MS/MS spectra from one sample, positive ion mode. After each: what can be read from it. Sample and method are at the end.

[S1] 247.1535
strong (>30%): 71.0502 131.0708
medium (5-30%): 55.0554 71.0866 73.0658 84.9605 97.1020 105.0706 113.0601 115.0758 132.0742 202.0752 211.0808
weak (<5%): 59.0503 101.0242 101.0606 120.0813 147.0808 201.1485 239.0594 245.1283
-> C12H23O5+; most likely C12H22O5 as [M+H]+. No structure assigned. (p = 0.95). Retention 9.3 min.
Peak formulas, by exact mass: m/z 55.0554 C4H7+ (C8H16O5 lost) | m/z 71.0502 C4H7O+ (C8H16O4 lost) | m/z 71.0866 C5H11+ (C7H12O5 lost) | m/z 73.0658 C4H9O+ (C8H14O4 lost) | m/z 97.1020 C7H13+ (C5H10O5 lost) | m/z 101.0242 C4H5O3+ (C8H18O2 lost) | m/z 105.0706 C8H9+ (C4H14O5 lost) | m/z 113.0601 C6H9O2+ (C6H14O3 lost) | m/z 115.0758 C6H11O2+ (C6H12O3 lost) | m/z 131.0708 C6H11O3+ (C6H12O2 lost) | m/z 147.0808 C10H11O+ (C2H12O4 lost)

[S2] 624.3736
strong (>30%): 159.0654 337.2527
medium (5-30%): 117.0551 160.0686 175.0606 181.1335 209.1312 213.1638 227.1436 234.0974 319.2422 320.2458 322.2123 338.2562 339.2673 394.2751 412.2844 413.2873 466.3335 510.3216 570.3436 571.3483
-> C33H54NO10+; most likely C33H53NO10 as [M+H]+. No structure assigned. Class: Steroids and steroid derivatives. (p = 0.98). Retention 9.3 min.
Peak formulas, by exact mass: m/z 117.0551 C5H9O3+ | m/z 159.0654 C7H11O4+ | m/z 175.0606 C7H11O5+ | m/z 213.1638 C16H21+ | m/z 227.1436 C16H19O+ | m/z 234.0974 C9H16NO6+ | m/z 319.2422 C24H31+ | m/z 337.2527 C24H33O+ | m/z 412.2844 C26H38NO3+ | m/z 466.3335 C30H44NO3+ (C3H10O7 lost) | m/z 510.3216 C31H44NO5+ (C2H10O5 lost) | m/z 570.3436 C33H48NO7+ (3 H2O lost)

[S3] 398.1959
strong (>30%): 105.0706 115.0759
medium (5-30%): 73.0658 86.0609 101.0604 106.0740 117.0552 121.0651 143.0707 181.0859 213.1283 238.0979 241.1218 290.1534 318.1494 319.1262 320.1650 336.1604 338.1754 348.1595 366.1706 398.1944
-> Ion formula probably C23H28NO5+. (p = 0.79). Retention 9.3 min.
Peak formulas, by exact mass: m/z 73.0658 C4H9O+ | m/z 86.0609 C4H8NO+ | m/z 101.0604 C5H9O2+ | m/z 105.0706 C8H9+ | m/z 115.0759 C6H11O2+ | m/z 117.0552 C5H9O3+ | m/z 121.0651 C8H9O+ | m/z 181.0859 C10H13O3+ | m/z 213.1283 C15H17O+ (C8H11NO4 lost) | m/z 290.1534 C20H20NO+ (C3H8O4 lost) | m/z 318.1494 C21H20NO2+ (C2H8O3 lost) | m/z 320.1650 C21H22NO2+ (C2H6O3 lost) | m/z 336.1604 C21H22NO3+ (C2H6O2 lost) | m/z 338.1754 C21H24NO3+ (C2H4O2 lost) | m/z 348.1595 C22H22NO3+ (CH6O2 lost) | m/z 366.1706 C22H24NO4+ (CH4O lost) | m/z 398.1944 precursor

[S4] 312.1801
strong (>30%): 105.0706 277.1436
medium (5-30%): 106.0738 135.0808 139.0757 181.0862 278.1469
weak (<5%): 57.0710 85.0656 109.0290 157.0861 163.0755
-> C16H26NO5+; most likely C16H22O5 as [M+NH4]+. No structure assigned. (p = 0.99). Retention 9.3 min.
Peak formulas, by exact mass: m/z 105.0706 C8H9+ | m/z 135.0808 C9H11O+ (C7H15NO4 lost) | m/z 139.0757 C8H11O2+ (C8H15NO3 lost) | m/z 181.0862 C10H13O3+ (C6H13NO2 lost) | m/z 277.1436 C16H21O4+ (H2O + NH3 lost)

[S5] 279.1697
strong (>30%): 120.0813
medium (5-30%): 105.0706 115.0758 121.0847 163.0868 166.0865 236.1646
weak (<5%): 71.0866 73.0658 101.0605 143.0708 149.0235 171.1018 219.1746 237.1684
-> C15H23N2O3+; most likely C15H22N2O3 as [M+H]+. No structure assigned. Class: Carboxylic acids and derivatives. (p = 0.93). Retention 9.3 min.
Peak formulas, by exact mass: m/z 71.0866 C5H11+ | m/z 105.0706 C8H9+ (C7H14N2O3 lost) | m/z 115.0758 C6H11O2+ (C9H12N2O lost) | m/z 120.0813 C8H10N+ (C7H13NO3 lost) | m/z 149.0235 C8H5O3+ (C7H18N2 lost) | m/z 163.0868 C9H11N2O+ (C6H12O2 lost) | m/z 166.0865 C9H12NO2+ (C6H11NO lost) | m/z 171.1018 C9H15O3+ (C6H8N2 lost) | m/z 236.1646 C14H22NO2+ (HNCO lost)

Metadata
Organism: Fusarium fujikuroi
Mass spectrometer: Q Exactive
Sample: medium: high-nitrogen ICI medium (60 mM NH4NO3); material: culture extract; treatment: unconditioned medium control
Title: Fusarium
